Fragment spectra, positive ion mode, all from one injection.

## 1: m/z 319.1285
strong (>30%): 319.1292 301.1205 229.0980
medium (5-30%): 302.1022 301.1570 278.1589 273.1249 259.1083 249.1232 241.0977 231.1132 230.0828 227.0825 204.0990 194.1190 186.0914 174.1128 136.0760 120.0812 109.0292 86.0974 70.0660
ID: Best ion formula, uncertain: C16H19N2O5+. RT 481 s.
Peak formulas, by exact mass: 319.1292 C16H19N2O5+ precursor | 301.1205 C16H17N2O4+ (loss of H2O) | 273.1249 C15H17N2O3+ (loss of CH2O2) | 259.1083 C14H15N2O3+ (loss of C2H4O2) | 241.0977 C14H13N2O2+ (loss of C2H6O3) | 231.1132 C13H15N2O2+ (loss of C3H4O3) | 230.0828 C13H12NO3+ (loss of C3H7NO2) | 229.0980 C13H13N2O2+ (loss of C3H6O3) | 227.0825 C13H11N2O2+ (loss of C3H8O3) | 194.1190 C11H16NO2+ | 186.0914 C12H12NO+ | 136.0760 C8H10NO+ | 120.0812 C8H10N+ | 109.0292 C6H5O2+ | 86.0974 C5H12N+ | 70.0660 C4H8N+

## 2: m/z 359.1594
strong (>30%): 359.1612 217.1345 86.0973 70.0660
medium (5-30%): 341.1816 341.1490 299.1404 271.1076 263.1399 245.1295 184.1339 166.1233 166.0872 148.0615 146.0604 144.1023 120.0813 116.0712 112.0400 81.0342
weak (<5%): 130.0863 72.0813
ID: Formula C19H22N2O5 ([M+H]+), rings plus double bonds: 10. No structure assigned. RT 482 s.
Peak formulas, by exact mass: 359.1612 C19H23N2O5+ precursor | 299.1404 C17H19N2O3+ (loss of C2H4O2) | 263.1399 C14H19N2O3+ (loss of C5H4O2) | 245.1295 C14H17N2O2+ | 217.1345 C13H17N2O+ | 184.1339 C10H18NO2+ | 166.1233 C10H16NO+ | 166.0872 C9H12NO2+ | 148.0615 C5H10NO4+ | 146.0604 C9H8NO+ | 144.1023 C7H14NO2+ | 130.0863 C6H12NO2+ | 120.0813 C8H10N+ | 116.0712 C5H10NO2+ | 112.0400 C5H6NO2+ | 86.0973 C5H12N+ | 81.0342 C5H5O+ | 72.0813 C4H10N+ | 70.0660 C4H8N+

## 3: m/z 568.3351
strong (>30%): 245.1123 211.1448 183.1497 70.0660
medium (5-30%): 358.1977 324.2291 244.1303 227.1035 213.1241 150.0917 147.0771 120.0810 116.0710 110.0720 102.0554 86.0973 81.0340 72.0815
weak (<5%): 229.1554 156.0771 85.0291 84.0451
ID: C27H46N5O8+; most likely C27H45N5O8 as [M+H]+. No structure assigned. RT 482 s.
Peak formulas, by exact mass: 324.2291 C17H30N3O3+ | 245.1123 C8H15N5O4+• | 244.1303 C10H18N3O4+ | 229.1554 C11H21N2O3+ | 227.1035 C10H15N2O4+ | 213.1241 C10H17N2O3+ | 211.1448 C11H19N2O2+ | 183.1497 C10H19N2O+ | 156.0771 C6H10N3O2+ | 150.0917 C9H12NO+ | 147.0771 C5H11N2O3+ | 120.0810 C8H10N+ | 116.0710 C5H10NO2+ | 110.0720 C5H8N3+ | 102.0554 C4H8NO2+ | 86.0973 C5H12N+ | 85.0291 C4H5O2+ | 84.0451 C4H6NO+ | 81.0340 C5H5O+ | 72.0815 C4H10N+ | 70.0660 C4H8N+

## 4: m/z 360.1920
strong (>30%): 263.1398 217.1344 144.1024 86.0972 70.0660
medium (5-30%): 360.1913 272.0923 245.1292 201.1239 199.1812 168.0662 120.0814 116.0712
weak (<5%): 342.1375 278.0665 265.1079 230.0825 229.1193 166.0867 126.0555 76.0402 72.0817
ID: Ion formula C19H26N3O4+; adduct and structure open. RT 482 s.
Peak formulas, by exact mass: 360.1913 C19H26N3O4+ precursor | 272.0923 C15H14NO4+ (loss of C4H12N2) | 263.1398 C14H19N2O3+ (loss of C5H7NO) | 245.1292 C14H17N2O2+ | 217.1344 C13H17N2O+ | 201.1239 C9H17N2O3+ | 168.0662 C8H10NO3+ | 144.1024 C7H14NO2+ | 120.0814 C8H10N+ | 116.0712 C5H10NO2+ | 86.0972 C5H12N+ | 70.0660 C4H8N+

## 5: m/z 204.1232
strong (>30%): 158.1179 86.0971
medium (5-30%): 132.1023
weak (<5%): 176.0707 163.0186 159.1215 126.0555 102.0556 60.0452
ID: Ion formula C9H18NO4+; adduct and structure open. Class: Carboxylic acids and derivatives. RT 482 s.
Peak formulas, by exact mass: 158.1179 C8H16NO2+ (loss of CH2O2) | 132.1023 C6H14NO2+ (loss of C3H4O2) | 86.0971 C5H12N+

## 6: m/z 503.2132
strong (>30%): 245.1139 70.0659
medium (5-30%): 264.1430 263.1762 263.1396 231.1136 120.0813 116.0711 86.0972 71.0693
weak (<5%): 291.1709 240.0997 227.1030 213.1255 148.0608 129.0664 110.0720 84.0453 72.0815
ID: C24H31N4O8+; most likely C24H30N4O8 as [M+H]+. No structure assigned. RT 482 s.
Peak formulas, by exact mass: 263.1762 C15H23N2O2+ | 263.1396 C14H19N2O3+ | 245.1139 C10H17N2O5+ | 231.1136 C13H15N2O2+ | 120.0813 C8H10N+ | 116.0711 C5H10NO2+ | 86.0972 C5H12N+ | 70.0659 C4H8N+

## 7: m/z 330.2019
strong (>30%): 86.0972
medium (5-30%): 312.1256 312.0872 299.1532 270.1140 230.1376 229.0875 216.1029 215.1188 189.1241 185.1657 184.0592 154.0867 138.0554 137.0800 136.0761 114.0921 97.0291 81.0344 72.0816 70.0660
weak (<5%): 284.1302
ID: Ion formula C15H28N3O5+; adduct and structure open. This ion alone may not settle the call. RT 482 s.
Peak formulas, by exact mass: 216.1029 C13H14NO2+ | 215.1188 C13H15N2O+ | 189.1241 C8H17N2O3+ | 185.1657 C10H21N2O+ | 154.0867 C8H12NO2+ | 138.0554 C7H8NO2+ | 136.0761 C8H10NO+ | 114.0921 C6H12NO+ | 97.0291 C5H5O2+ | 86.0972 C5H12N+ | 81.0344 C5H5O+ | 72.0816 C4H10N+ | 70.0660 C4H8N+

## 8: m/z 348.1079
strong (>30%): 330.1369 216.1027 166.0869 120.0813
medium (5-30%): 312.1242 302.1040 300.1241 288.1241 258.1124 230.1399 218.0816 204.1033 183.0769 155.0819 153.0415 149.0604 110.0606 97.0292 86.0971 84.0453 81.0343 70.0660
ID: C17H18NO7+; most likely C17H17NO7 as [M+H]+. No structure assigned. RT 483 s.
Peak formulas, by exact mass: 302.1040 C16H16NO5+ (loss of CH2O2) | 218.0816 C12H12NO3+ | 216.1027 C13H14NO2+ | 204.1033 C12H14NO2+ | 166.0869 C9H12NO2+ | 149.0604 C9H9O2+ | 120.0813 C8H10N+ | 110.0606 C6H8NO+ | 97.0292 C5H5O2+ | 86.0971 C5H12N+ | 84.0453 C4H6NO+ | 81.0343 C5H5O+ | 70.0660 C4H8N+

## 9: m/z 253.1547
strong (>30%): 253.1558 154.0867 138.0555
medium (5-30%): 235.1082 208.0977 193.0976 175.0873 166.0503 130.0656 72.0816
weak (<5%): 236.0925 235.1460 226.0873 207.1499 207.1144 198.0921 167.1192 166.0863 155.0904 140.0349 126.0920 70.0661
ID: Best ion formula, uncertain: C13H21N2O3+. RT 483 s.
Peak formulas, by exact mass: 253.1558 C13H21N2O3+ precursor | 235.1460 C13H19N2O2+ (loss of H2O) | 208.0977 C11H14NO3+ (loss of C2H7N) | 193.0976 C10H13N2O2+ (loss of C3H8O) | 175.0873 C10H11N2O+ (loss of C3H10O2) | 166.0503 C8H8NO3+ (loss of C5H13N) | 154.0867 C8H12NO2+ (loss of C5H9NO) | 138.0555 C7H8NO2+ | 130.0656 C9H8N+ | 126.0920 C7H12NO+ | 72.0816 C4H10N+

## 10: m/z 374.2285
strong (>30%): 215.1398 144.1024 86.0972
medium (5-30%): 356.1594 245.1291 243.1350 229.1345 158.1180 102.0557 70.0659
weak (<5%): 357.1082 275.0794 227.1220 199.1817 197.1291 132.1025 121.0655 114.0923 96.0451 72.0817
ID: C17H32N3O6+; most likely C17H31N3O6 as [M+H]+. No structure assigned. RT 483 s.
Peak formulas, by exact mass: 245.1291 C14H17N2O2+ | 243.1350 C11H19N2O4+ | 229.1345 C14H17N2O+ | 215.1398 C10H19N2O3+ | 197.1291 C10H17N2O2+ | 158.1180 C8H16NO2+ | 144.1024 C7H14NO2+ | 132.1025 C6H14NO2+ | 102.0557 C4H8NO2+ | 86.0972 C5H12N+ | 70.0659 C4H8N+

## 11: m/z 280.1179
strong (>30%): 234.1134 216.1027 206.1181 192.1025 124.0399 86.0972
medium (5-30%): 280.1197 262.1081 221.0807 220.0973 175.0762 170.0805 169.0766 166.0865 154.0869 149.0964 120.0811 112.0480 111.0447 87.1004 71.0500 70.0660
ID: C14H18NO5+; most likely C14H17NO5 as [M+H]+. No structure assigned. RT 484 s.
Peak formulas, by exact mass: 280.1197 C14H18NO5+ precursor | 262.1081 C14H16NO4+ (loss of H2O) | 234.1134 C13H16NO3+ (loss of CH2O2) | 220.0973 C12H14NO3+ (loss of C2H4O2) | 216.1027 C13H14NO2+ (loss of CH2O2 + H2O) | 206.1181 C12H16NO2+ (loss of C2H2O3) | 192.1025 C11H14NO2+ (loss of C3H4O3) | 175.0762 C11H11O2+ | 166.0865 C9H12NO2+ | 154.0869 C8H12NO2+ | 149.0964 C10H13O+ | 124.0399 C6H6NO2+ | 120.0811 C8H10N+ | 111.0447 C6H7O2+ | 86.0972 C5H12N+ | 71.0500 C4H7O+ | 70.0660 C4H8N+

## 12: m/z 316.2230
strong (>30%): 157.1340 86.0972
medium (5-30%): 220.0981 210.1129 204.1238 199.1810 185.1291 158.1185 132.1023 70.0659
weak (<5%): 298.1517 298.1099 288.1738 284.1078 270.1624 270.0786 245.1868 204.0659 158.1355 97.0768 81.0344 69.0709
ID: C15H30N3O4+; most likely C15H29N3O4 as [M+H]+. No structure assigned. RT 484 s.
Peak formulas, by exact mass: 204.1238 C9H18NO4+ | 199.1810 C11H23N2O+ | 185.1291 C9H17N2O2+ | 158.1185 C8H16NO2+ | 157.1340 C8H17N2O+ | 132.1023 C6H14NO2+ | 86.0972 C5H12N+ | 70.0659 C4H8N+
Ranked candidates for C15H29N3O4 [M+H]+: Ala-Ile-Ile, CCC(C)C(NC(=O)C(NC(=O)C(C)N)C(C)CC)C(=O)O 0.08 | Ala-Ile-Leu, CCC(C)C(NC(=O)C(C)N)C(=O)NC(CC(C)C)C(=O)O 0.06 | Ala-Leu-Ile, CCC(C)C(NC(=O)C(CC(C)C)NC(=O)C(C)N)C(=O)O 0.05 | Ala-Leu-Leu, CC(C)CC(NC(=O)C(CC(C)C)NC(=O)C(C)N)C(=O)O 0.03 | none of these 0.78

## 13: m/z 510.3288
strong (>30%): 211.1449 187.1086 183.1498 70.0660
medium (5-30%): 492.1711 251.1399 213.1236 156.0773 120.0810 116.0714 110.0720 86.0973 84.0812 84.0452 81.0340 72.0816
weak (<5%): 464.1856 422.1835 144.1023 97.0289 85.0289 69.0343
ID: C25H44N5O6+; most likely C25H43N5O6 as [M+H]+. No structure assigned. RT 484 s.
Peak formulas, by exact mass: 251.1399 C13H19N2O3+ | 213.1236 C10H17N2O3+ | 211.1449 C11H19N2O2+ | 187.1086 C8H15N2O3+ | 183.1498 C10H19N2O+ | 156.0773 C6H10N3O2+ | 144.1023 C7H14NO2+ | 120.0810 C8H10N+ | 116.0714 C5H10NO2+ | 110.0720 C5H8N3+ | 97.0289 C5H5O2+ | 86.0973 C5H12N+ | 85.0289 C4H5O2+ | 84.0812 C5H10N+ | 84.0452 C4H6NO+ | 81.0340 C5H5O+ | 72.0816 C4H10N+ | 70.0660 C4H8N+

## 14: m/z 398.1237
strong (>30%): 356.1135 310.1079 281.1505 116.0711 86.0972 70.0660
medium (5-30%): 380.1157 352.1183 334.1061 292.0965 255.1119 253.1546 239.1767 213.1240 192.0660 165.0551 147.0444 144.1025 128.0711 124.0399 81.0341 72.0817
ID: Best ion formula, uncertain: C21H20NO7+. RT 484 s.
Peak formulas, by exact mass: 380.1157 C21H18NO6+ (loss of H2O) | 356.1135 C19H18NO6+ (loss of C2H2O) | 334.1061 C17H18O7+• | 310.1079 C18H16NO4+ (loss of C3H4O3) | 192.0660 C10H10NO3+ | 165.0551 C9H9O3+ | 147.0444 C9H7O2+ | 128.0711 C6H10NO2+ | 124.0399 C6H6NO2+ | 116.0711 C5H10NO2+ | 86.0972 C5H12N+ | 81.0341 C5H5O+ | 72.0817 C4H10N+ | 70.0660 C4H8N+

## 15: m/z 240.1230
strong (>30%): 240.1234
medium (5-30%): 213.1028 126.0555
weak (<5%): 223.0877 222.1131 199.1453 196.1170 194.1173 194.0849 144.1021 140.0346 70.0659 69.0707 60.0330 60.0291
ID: C12H18NO4+; most likely C12H17NO4 as [M+H]+. No structure assigned. RT 485 s.
Peak formulas, by exact mass: 240.1234 C12H18NO4+ precursor | 222.1131 C12H16NO3+ (loss of H2O) | 144.1021 C7H14NO2+ (loss of C5H4O2) | 140.0346 C6H6NO3+ | 126.0555 C6H8NO2+ | 70.0659 C4H8N+ | 69.0707 C5H9+

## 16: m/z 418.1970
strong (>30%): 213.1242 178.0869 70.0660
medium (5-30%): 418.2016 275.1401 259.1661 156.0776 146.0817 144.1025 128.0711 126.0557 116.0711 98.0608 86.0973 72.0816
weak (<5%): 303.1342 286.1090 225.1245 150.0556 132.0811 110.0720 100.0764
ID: C21H28N3O6+; most likely C21H27N3O6 as [M+H]+. No structure assigned. RT 485 s.
Peak formulas, by exact mass: 418.2016 C21H28N3O6+ precursor | 275.1401 C15H19N2O3+ | 259.1661 C12H23N2O4+ | 213.1242 C10H17N2O3+ | 178.0869 C10H12NO2+ | 156.0776 C6H10N3O2+ | 146.0817 C6H12NO3+ | 144.1025 C7H14NO2+ | 128.0711 C6H10NO2+ | 126.0557 C6H8NO2+ | 116.0711 C5H10NO2+ | 110.0720 C5H8N3+ | 98.0608 C5H8NO+ | 86.0973 C5H12N+ | 72.0816 C4H10N+ | 70.0660 C4H8N+

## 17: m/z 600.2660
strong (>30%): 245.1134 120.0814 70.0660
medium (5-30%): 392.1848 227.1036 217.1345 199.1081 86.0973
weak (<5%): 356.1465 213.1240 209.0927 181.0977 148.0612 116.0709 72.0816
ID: C29H38N5O9+; most likely C29H37N5O9 as [M+H]+. No structure assigned. RT 485 s.
Peak formulas, by exact mass: 245.1134 C10H17N2O5+ | 227.1036 C10H15N2O4+ | 217.1345 C13H17N2O+ | 209.0927 C10H13N2O3+ | 199.1081 C9H15N2O3+ | 120.0814 C8H10N+ | 86.0973 C5H12N+ | 70.0660 C4H8N+
Ranked candidates for C29H37N5O9 [M+H]+: O=C(O)CCC(NC(=O)C1CCCN1C(=O)C(Cc1ccccc1)NC(=O)C1CCCN1C(=O)C1CCC(=O)N1)C(=O)O (in silico) 0.15 | none of these 0.85

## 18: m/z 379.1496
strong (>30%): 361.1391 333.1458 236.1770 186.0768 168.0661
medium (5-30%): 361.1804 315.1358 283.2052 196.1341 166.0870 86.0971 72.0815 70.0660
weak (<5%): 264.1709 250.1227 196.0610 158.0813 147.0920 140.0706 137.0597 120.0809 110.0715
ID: C18H23N2O7+; most likely C18H22N2O7 as [M+H]+. No structure assigned. RT 486 s.
Peak formulas, by exact mass: 333.1458 C17H21N2O5+ (loss of CH2O2) | 315.1358 C17H19N2O4+ (loss of CH2O2 + H2O) | 196.1341 C11H18NO2+ | 196.0610 C9H10NO4+ | 186.0768 C8H12NO4+ | 168.0661 C8H10NO3+ | 166.0870 C9H12NO2+ | 158.0813 C7H12NO3+ | 137.0597 C8H9O2+ | 120.0809 C8H10N+ | 86.0971 C5H12N+ | 72.0815 C4H10N+ | 70.0660 C4H8N+

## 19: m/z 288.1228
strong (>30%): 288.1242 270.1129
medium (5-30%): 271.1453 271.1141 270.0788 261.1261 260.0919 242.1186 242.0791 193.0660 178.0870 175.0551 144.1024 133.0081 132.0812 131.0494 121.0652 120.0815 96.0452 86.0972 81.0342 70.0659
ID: C16H18NO4+; most likely C16H17NO4 as [M+H]+. No structure assigned. RT 487 s.
Peak formulas, by exact mass: 288.1242 C16H18NO4+ precursor | 270.1129 C16H16NO3+ (loss of H2O) | 242.1186 C15H16NO2+ (loss of CH2O2) | 193.0660 C14H9O+ (loss of C2H9NO3) | 178.0870 C10H12NO2+ | 132.0812 C9H10N+ | 131.0494 C9H7O+ | 121.0652 C8H9O+ | 120.0815 C8H10N+ | 96.0452 C5H6NO+ | 86.0972 C5H12N+ | 81.0342 C5H5O+ | 70.0659 C4H8N+

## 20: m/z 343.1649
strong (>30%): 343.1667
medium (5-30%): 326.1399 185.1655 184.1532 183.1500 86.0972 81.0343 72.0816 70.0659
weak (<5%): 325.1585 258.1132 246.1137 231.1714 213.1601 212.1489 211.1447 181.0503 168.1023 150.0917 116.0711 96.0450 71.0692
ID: Best ion formula, uncertain: C19H23N2O4+. RT 487 s.
Peak formulas, by exact mass: 343.1667 C19H23N2O4+ precursor | 326.1399 C19H20NO4+ (loss of NH3) | 258.1132 C15H16NO3+ (loss of C4H7NO) | 246.1137 C14H16NO3+ (loss of C5H7NO) | 211.1447 C11H19N2O2+ | 181.0503 C9H9O4+ | 168.1023 C9H14NO2+ | 150.0917 C9H12NO+ | 116.0711 C5H10NO2+ | 96.0450 C5H6NO+ | 86.0972 C5H12N+ | 81.0343 C5H5O+ | 72.0816 C4H10N+ | 70.0659 C4H8N+

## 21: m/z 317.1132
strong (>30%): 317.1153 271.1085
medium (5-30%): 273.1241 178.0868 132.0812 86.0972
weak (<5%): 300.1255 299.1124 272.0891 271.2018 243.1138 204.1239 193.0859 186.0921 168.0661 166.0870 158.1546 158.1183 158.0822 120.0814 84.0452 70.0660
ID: Best ion formula, uncertain: C16H17N2O5+. RT 487 s.
Peak formulas, by exact mass: 317.1153 C16H17N2O5+ precursor | 273.1241 C15H17N2O3+ (loss of CO2) | 271.1085 C15H15N2O3+ (loss of CH2O2) | 243.1138 C14H15N2O2+ (loss of C2H2O3) | 193.0859 C11H13O3+ | 186.0921 C12H12NO+ | 178.0868 C10H12NO2+ | 168.0661 C8H10NO3+ | 166.0870 C9H12NO2+ | 158.0822 C7H12NO3+ | 132.0812 C9H10N+ | 120.0814 C8H10N+ | 84.0452 C4H6NO+ | 70.0660 C4H8N+

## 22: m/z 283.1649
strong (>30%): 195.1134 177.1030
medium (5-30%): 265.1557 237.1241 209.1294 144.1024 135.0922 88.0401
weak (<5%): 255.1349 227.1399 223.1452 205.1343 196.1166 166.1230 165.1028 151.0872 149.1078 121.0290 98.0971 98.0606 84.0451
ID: C14H23N2O4+; most likely C14H22N2O4 as [M+H]+. No structure assigned. RT 488 s.
Peak formulas, by exact mass: 265.1557 C14H21N2O3+ (loss of H2O) | 237.1241 C12H17N2O3+ (loss of C2H6O) | 223.1452 C12H19N2O2+ (loss of C2H4O2) | 209.1294 C11H17N2O2+ (loss of C3H6O2) | 195.1134 C10H15N2O2+ (loss of C4H8O2) | 177.1030 C10H13N2O+ | 149.1078 C9H13N2+ | 144.1024 C7H14NO2+ | 135.0922 C8H11N2+ | 88.0401 C3H6NO2+

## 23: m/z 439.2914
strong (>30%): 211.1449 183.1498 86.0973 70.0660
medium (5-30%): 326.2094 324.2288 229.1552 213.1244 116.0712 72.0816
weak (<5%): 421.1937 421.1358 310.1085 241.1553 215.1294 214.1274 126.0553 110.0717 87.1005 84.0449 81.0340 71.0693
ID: C22H39N4O5+; most likely C22H38N4O5 as [M+H]+. No structure assigned. RT 488 s.
Peak formulas, by exact mass: 326.2094 C16H28N3O4+ | 324.2288 C17H30N3O3+ | 229.1552 C11H21N2O3+ | 213.1244 C10H17N2O3+ | 211.1449 C11H19N2O2+ | 183.1498 C10H19N2O+ | 116.0712 C5H10NO2+ | 86.0973 C5H12N+ | 72.0816 C4H10N+ | 70.0660 C4H8N+
Ranked candidates for C22H38N4O5 [M+H]+: CC(C)CC(N)C(=O)N1CCCC1C(=O)NC(CC(C)C)C(=O)N1CCCC1C(=O)O (in silico) 0.07 | CCC(C)C(N)C(=O)N1CCCC1C(=O)NC(CC(C)C)C(=O)N1CCCC1C(=O)O (in silico) 0.04 | CCC(C)C(NC(=O)C1CCCN1C(=O)C(N)CC(C)C)C(=O)N1CCCC1C(=O)O (in silico) 0.03 | none of these 0.86

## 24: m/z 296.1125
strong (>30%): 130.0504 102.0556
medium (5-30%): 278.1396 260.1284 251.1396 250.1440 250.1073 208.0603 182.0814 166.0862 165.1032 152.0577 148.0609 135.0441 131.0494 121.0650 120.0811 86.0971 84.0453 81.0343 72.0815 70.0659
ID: C14H18NO6+; most likely C14H17NO6 as [M+H]+. No structure assigned. Class: Carboxylic acids and derivatives. RT 488 s.
Peak formulas, by exact mass: 182.0814 C9H12NO3+ | 166.0862 C9H12NO2+ | 148.0609 C5H10NO4+ | 135.0441 C8H7O2+ | 131.0494 C9H7O+ | 130.0504 C5H8NO3+ | 121.0650 C8H9O+ | 120.0811 C8H10N+ | 102.0556 C4H8NO2+ | 86.0971 C5H12N+ | 84.0453 C4H6NO+ | 81.0343 C5H5O+ | 72.0815 C4H10N+ | 70.0659 C4H8N+

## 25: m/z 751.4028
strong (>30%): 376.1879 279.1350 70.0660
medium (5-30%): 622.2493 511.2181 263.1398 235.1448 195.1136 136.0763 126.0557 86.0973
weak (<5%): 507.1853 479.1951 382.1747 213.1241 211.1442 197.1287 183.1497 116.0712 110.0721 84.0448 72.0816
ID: C39H55N6O9+; most likely C39H54N6O9 as [M+H]+. No structure assigned. RT 489 s.
Peak formulas, by exact mass: 511.2181 C21H31N6O9+ | 382.1747 C16H24N5O6+ | 376.1879 C19H26N3O5+ | 279.1350 C14H19N2O4+ | 263.1398 C14H19N2O3+ | 235.1448 C13H19N2O2+ | 213.1241 C10H17N2O3+ | 195.1136 C10H15N2O2+ | 136.0763 C8H10NO+ | 126.0557 C6H8NO2+ | 86.0973 C5H12N+ | 72.0816 C4H10N+ | 70.0660 C4H8N+
Ranked candidates for C39H54N6O9 [M+H]+: CCC(C)C(NC(=O)C(NC(=O)C(N)Cc1ccc(O)cc1)C(C)C)C(=O)N1CCCC1C(=O)N1CCCC1C(=O)NC(Cc1ccc(O)cc1)C(=O)O (in silico) 0.07 | CC(C)CC(NC(=O)C(NC(=O)C(N)Cc1ccc(O)cc1)C(C)C)C(=O)N1CCCC1C(=O)N1CCCC1C(=O)NC(Cc1ccc(O)cc1)C(=O)O (in silico) 0.06 | none of these 0.87

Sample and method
Source given for the study: cereal vinegar sediment (food)
Acquired on: Q Exactive HF-X
Study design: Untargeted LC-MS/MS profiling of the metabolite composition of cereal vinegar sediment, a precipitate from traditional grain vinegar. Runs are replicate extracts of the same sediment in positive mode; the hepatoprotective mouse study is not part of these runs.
Material: cereal vinegar sediment
Extract: 80% methanol
Method: positive mode, HSS T3, Q Exactive HF-X
Dataset: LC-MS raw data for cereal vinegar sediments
Keywords: cereal vinegar sediment, LC-MS
